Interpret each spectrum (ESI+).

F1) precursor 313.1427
91.0547 / 790 C7H7+, 121.0302 / 61, 149.0228 / 999 C8H5O3+, 181.0865 / 28, 205.0867 / 369 C12H13O3+, 212.1257 / 46, 239.0671 / 21, 313.1435 / 487 C19H21O4+ (precursor)
ID: Ion formula C19H21O4+; adduct and structure open. Class: Benzene and substituted derivatives. Estimated probability 1.00. Retention time: 5.0 min.

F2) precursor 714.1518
537.1155 / 29, 610.1434 / 217 C16H37NO19PS+, 654.1314 / 999 C17H37NO21PS+, 672.1420 / 89 C17H39NO22PS+, 714.1522 / 619 C19H41NO23PS+ (precursor)
ID: Formula only (level 4): ion C19H41NO23PS+; adduct uncertain. Retention time: 0.9 min.

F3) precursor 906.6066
629.5500 / 999 C41H73O4+, 807.5722 / 21, 889.5779 / 135 C47H86O13P+, 906.6024 / 210 C47H89NO13P+ (precursor)
ID: Level 3: PI 38:3 | C47H85O13P | [M+NH4]+. Only the total of carbons and double bonds is known. Retention time: 6.1 min.

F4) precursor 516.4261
127.1115 / 61 C8H15O+, 155.1444 / 48 C10H19O+, 299.2174 / 71, 327.2550 / 555 C19H35O4+, 355.2845 / 999 C21H39O4+, 516.4275 / 599 C29H58NO6+ (precursor)
ID: C29H58NO6+; most likely C29H54O6 as [M+NH4]+. No structure assigned. Estimated probability 0.99. Retention time: 5.9 min.

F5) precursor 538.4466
88.1131 / 25, 145.1005 / 23, 235.1660 / 27, 243.2126 / 27, 251.2007 / 27, 261.2331 / 23, 265.2224 / 23, 279.2313 / 49 C18H31O2+, 340.2634 / 24, 347.2960 / 27, 353.2887 / 39, 369.3149 / 54, 371.2870 / 41, 387.3228 / 83, 389.3122 / 32, 391.3577 / 372 C26H47O2+, 393.2998 / 65 C24H41O4+, 405.3743 / 44 C27H49O2+, 407.3143 / 136 C25H43O4+, 433.3429 / 27, 449.3728 / 24, 457.4055 / 50 C31H53O2+, 467.3875 / 166 C32H51O2+, 485.4001 / 320 C32H53O3+, 497.2780 / 37, 503.4099 / 999 C32H55O4+, 521.2601 / 22, 521.4216 / 999 C32H57O5+
ID: C32H60NO5+; most likely C32H56O5 as [M+NH4]+. No structure assigned. Estimated probability 0.96. Retention time: 1.6 min.

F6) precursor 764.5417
575.5051 / 999 C37H67O4+, 579.5280 / 45, 616.1641 / 50, 617.1767 / 206, 677.5630 / 37, 747.5126 / 124, 747.5504 / 24, 764.5496 / 237 C40H79NO10P+ (precursor)
ID: PG 34:2, C40H75O10P, [M+NH4]+; phosphatidylglycerol (or its isomer BMP) by its class-specific fragments. Sum composition; the individual chains are not resolved. Retention time: 5.4 min.

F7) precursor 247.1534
55.0570 / 68, 69.0733 / 24, 79.0564 / 22, 82.9457 / 51, 83.0859 / 42 C6H11+, 85.0299 / 26, 97.1026 / 101, 104.9924 / 51, 107.0851 / 27, 123.0788 / 22, 125.0591 / 70 C7H9O2+, 125.0955 / 155 C8H13O+, 130.0634 / 22, 132.0800 / 32, 135.0028 / 234, 143.0700 / 55 C7H11O3+, 146.0595 / 31, 153.0907 / 33, 159.0897 / 36, 171.1013 / 237 C9H15O3+, 186.9949 / 83, 188.0681 / 57, 201.1032 / 24, 211.1341 / 31, 212.1346 / 29, 229.0901 / 29, 229.1432 / 999 C12H21O4+, 247.1543 / 138 C12H23O5+ (precursor)
ID: C12H23O5+; most likely C12H22O5 as [M+H]+. No structure assigned. Estimated probability 0.97. Retention time: 0.4 min.
Possible structures for C12H22O5 [M+H]+ (probability): 0.40 9-(3-hydroxypropoxy)-9-oxononanoic acid, O=C(O)CCCCCCCC(=O)OCCCO | 0.10 9-(2-hydroxypropoxy)-9-oxononanoic acid, CC(O)COC(=O)CCCCCCCC(=O)O | 0.03 9-(2-methoxyethoxy)-9-oxononanoic acid, COCCOC(=O)CCCCCCCC(=O)O | 0.47 something else

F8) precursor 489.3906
131.0856 / 41 C10H11+, 137.0943 / 24, 149.0965 / 31 C10H13O+, 159.0806 / 13, 159.1157 / 15, 163.0768 / 16, 165.0906 / 43 C10H13O2+, 177.0922 / 117 C11H13O2+, 191.1078 / 13, 191.1431 / 44 C13H19O+, 219.1392 / 19, 221.1561 / 17, 233.1527 / 26, 289.2077 / 16, 303.2272 / 22, 317.2508 / 30, 345.2767 / 13, 359.2920 / 33, 373.3062 / 17, 383.3723 / 16, 401.3785 / 31 C28H49O+, 411.3607 / 28 C29H47O+, 429.3735 / 631 C29H49O2+, 489.3936 / 999 C31H53O4+ (precursor)
ID: Ion formula C31H53O4+; adduct and structure open. Estimated probability 0.98. Retention time: 5.6 min.

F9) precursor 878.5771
601.5193 / 999 C39H69O4+, 861.5518 / 143 C45H82O13P+, 878.5782 / 166 C45H85NO13P+ (precursor)
ID: C45H85NO13P+; most likely C45H81O13P as [M+NH4]+. No structure assigned. Class: Glycerophospholipids. Estimated probability 0.95. Retention time: 5.4 min.

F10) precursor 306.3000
57.0735 / 34, 71.0880 / 21, 89.0614 / 368, 107.0709 / 999 C4H11O3+, 219.1747 / 26, 289.2738 / 750 C17H37O3+, 306.3000 / 480 C17H40NO3+ (precursor)
ID: C17H40NO3+; most likely C17H36O3 as [M+NH4]+. No structure assigned. Class: Organooxygen compounds. Estimated probability 0.95. Retention time: 2.3 min.
Possible structures for C17H36O3 [M+NH4]+ (probability): 0.44 2-(2-tridecoxyethoxy)ethanol, CCCCCCCCCCCCCOCCOCCO | 0.03 2-[2-(11-methyldodecoxy)ethoxy]ethanol, CC(C)CCCCCCCCCCOCCOCCO | 0.53 something else

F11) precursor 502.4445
183.1722 / 25, 211.2050 / 20, 229.1798 / 64 C13H25O3+, 257.2119 / 496 C15H29O3+, 285.2433 / 549 C17H33O3+, 313.2733 / 92 C19H37O3+, 467.4092 / 999 C29H55O4+, 485.4203 / 95 C29H57O5+, 502.4482 / 272 C29H60NO5+ (precursor)
ID: Fragments are those of a diacylglycerol. Mass fits DG 12:0_14:0, C29H56O5, as [M+NH4]+. The spectrum gives chain length, not branching or attachment site. Retention time: 6.1 min.

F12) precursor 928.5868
603.5349 / 65 C39H71O4+, 616.1770 / 167, 625.5172 / 44, 651.5390 / 999, 752.5175 / 35, 753.5168 / 27, 855.5857 / 50, 911.5457 / 36, 911.5717 / 69 C49H84O13P+
ID: Ion formula C49H87NO13P+; adduct and structure open. Class: Glycerophospholipids. Estimated probability 1.00. Retention time: 5.8 min.

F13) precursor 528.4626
155.1420 / 42, 229.1810 / 424 C13H25O3+, 257.2113 / 84 C15H29O3+, 265.2522 / 45 C18H33O+, 283.2325 / 36, 311.2592 / 65 C19H35O3+, 339.2892 / 594 C21H39O3+, 493.4250 / 999 C31H57O4+, 511.4402 / 143, 528.4639 / 370 C31H62NO5+ (precursor)
ID: Fragments are those of a diacylglycerol. Mass fits DG 10:0_18:1, C31H58O5, as [M+NH4]+. Chain lengths come from the fragments; sn-positions and double-bond positions are open. Retention time: 6.2 min.

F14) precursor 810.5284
184.0720 / 44, 339.2893 / 91 C21H39O3+, 625.5188 / 999, 669.4896 / 21, 723.5543 / 25, 725.5553 / 35, 792.5906 / 36, 810.5233 / 932 C44H77NO10P+ (precursor)
ID: Level 3: PS 38:5 | C44H76NO10P | [M+H]+. Only the total of carbons and double bonds is known. Retention time: 5.4 min.

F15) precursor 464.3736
121.1017 / 42 C9H13+, 135.0834 / 77, 149.0965 / 92 C10H13O+, 153.0911 / 45 C9H13O2+, 163.1487 / 157 C12H19+, 167.1071 / 57 C10H15O2+, 177.1642 / 35, 187.1489 / 86 C14H19+, 205.1575 / 197, 217.1677 / 35, 223.1688 / 860 C14H23O2+, 249.1879 / 45, 273.2243 / 35, 279.2365 / 35, 317.2130 / 51, 317.2500 / 51 C21H33O2+, 343.1988 / 36, 375.3073 / 38, 383.3238 / 84, 387.3230 / 132, 391.1295 / 62, 393.3130 / 67, 401.3449 / 145, 411.3267 / 362 C28H43O2+, 429.3382 / 374 C28H45O3+, 447.1913 / 57, 447.3456 / 999 C28H47O4+, 464.3728 / 917 C28H50NO4+ (precursor)
ID: Tentative composition C28H50NO4+. Estimated probability 0.81. Retention time: 1.6 min.

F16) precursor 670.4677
119.0860 / 202 C9H11+, 385.2969 / 33, 413.3270 / 27, 515.3717 / 23, 519.3665 / 35, 533.3763 / 55, 653.4421 / 999 C40H61O7+, 670.4693 / 523 C40H64NO7+ (precursor)
ID: Tentative composition C40H64NO7+. Estimated probability 0.87. Retention time: 5.4 min.

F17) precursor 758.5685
184.0724 / 137 C9H12O4+•, 515.4572 / 35 C31H64O3P+, 520.3545 / 11, 638.4507 / 25, 639.4556 / 114, 697.5280 / 43, 698.5291 / 449 C40H75O7P+•, 700.5312 / 11, 758.5701 / 999 C42H81NO8P+ (precursor)
ID: Ion formula C42H81NO8P+; adduct and structure open. Class: Glycerophospholipids. Estimated probability 0.97. Retention time: 5.2 min.

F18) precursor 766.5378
339.2895 / 105 C21H39O3+, 581.5403 / 20, 625.5198 / 999 C41H69O4+, 758.5711 / 23, 766.5411 / 757 C43H77NO8P+ (precursor)
ID: [M+H]+ of PE 38:5, C43H76NO8P (rule-based lipid annotation). Only the total of carbons and double bonds is known. Retention time: 6.5 min.

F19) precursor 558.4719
109.1017 / 29, 123.1141 / 36, 127.1113 / 29, 161.1315 / 33, 181.1591 / 28, 185.1502 / 39, 189.1653 / 71 C14H21+, 207.1747 / 128 C14H23O+, 221.2311 / 31, 225.1858 / 198 C14H25O2+, 243.1967 / 96 C14H27O3+, 245.2246 / 103, 261.2074 / 195 C14H29O4+, 263.2377 / 187 C18H31O+, 279.2318 / 27, 281.2482 / 686 C18H33O2+, 299.2598 / 239 C18H35O3+, 317.2706 / 458 C18H37O4+, 409.3958 / 30, 417.3007 / 317, 459.4113 / 29, 469.4013 / 65, 487.4175 / 102 C32H55O3+, 505.4255 / 999 C32H57O4+, 513.3456 / 37, 523.4347 / 607 C32H59O5+, 541.4445 / 497 C32H61O6+, 558.4683 / 387 C32H64NO6+ (precursor)
ID: Tentative composition C32H64NO6+. Estimated probability 0.89. Retention time: 1.9 min.

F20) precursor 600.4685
88.1119 / 6, 89.0598 / 30 C4H9O2+, 101.0604 / 8, 133.0879 / 75, 177.1129 / 46 C8H17O4+, 221.1285 / 9, 265.1656 / 10, 313.2695 / 11, 327.1989 / 11, 415.2538 / 254 C18H39O10+, 583.4427 / 106 C30H63O10+, 600.4698 / 999 C30H66NO10+ (precursor)
ID: Polidocanol, CCCCCCCCCCCCOCCOCCOCCOCCOCCOCCOCCOCCOCCO or a close isomer (C30H62O10, [M+NH4]+). Class: Organooxygen compounds. Estimated probability 0.96. Retention time: 5.5 min.
Possible structures for C30H62O10 [M+NH4]+ (probability): 0.42 Polidocanol, CCCCCCCCCCCCOCCOCCOCCOCCOCCOCCOCCOCCOCCO | 0.58 something else

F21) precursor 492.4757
102.1276 / 40 C6H16N+, 149.0215 / 11, 224.2366 / 57 C15H30N+, 236.2367 / 520 C16H30N+, 251.0529 / 12, 252.2715 / 21, 254.2427 / 30, 254.2551 / 21, 256.2657 / 16, 264.2691 / 302 C18H34N+, 282.2839 / 53, 307.1114 / 74, 363.1699 / 102, 411.0981 / 24, 419.2315 / 108, 474.4669 / 96 C32H60NO+, 475.2963 / 148, 492.4774 / 999 C32H62NO2+ (precursor)
ID: Fragments are those of a ceramide. Mass fits Cer 32:1;O2, C32H63NO3, as [M+H-H2O]+. Retention time: 6.2 min.

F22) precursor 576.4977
277.2193 / 29, 279.2309 / 132 C18H31O2+, 305.2489 / 29, 361.3120 / 27, 461.3589 / 33, 523.4527 / 73 C36H59O2+, 541.4623 / 166 C36H61O3+, 559.3755 / 23, 559.4713 / 999 C36H63O4+, 574.6778 / 26
ID: C36H66NO4+; most likely C36H62O4 as [M+NH4]+. No structure assigned. Estimated probability 0.95. Retention time: 3.7 min.

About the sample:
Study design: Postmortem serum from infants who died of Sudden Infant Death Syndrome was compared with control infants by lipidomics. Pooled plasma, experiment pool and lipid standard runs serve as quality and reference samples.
Method: positive mode
Run type: pooled QC
Study: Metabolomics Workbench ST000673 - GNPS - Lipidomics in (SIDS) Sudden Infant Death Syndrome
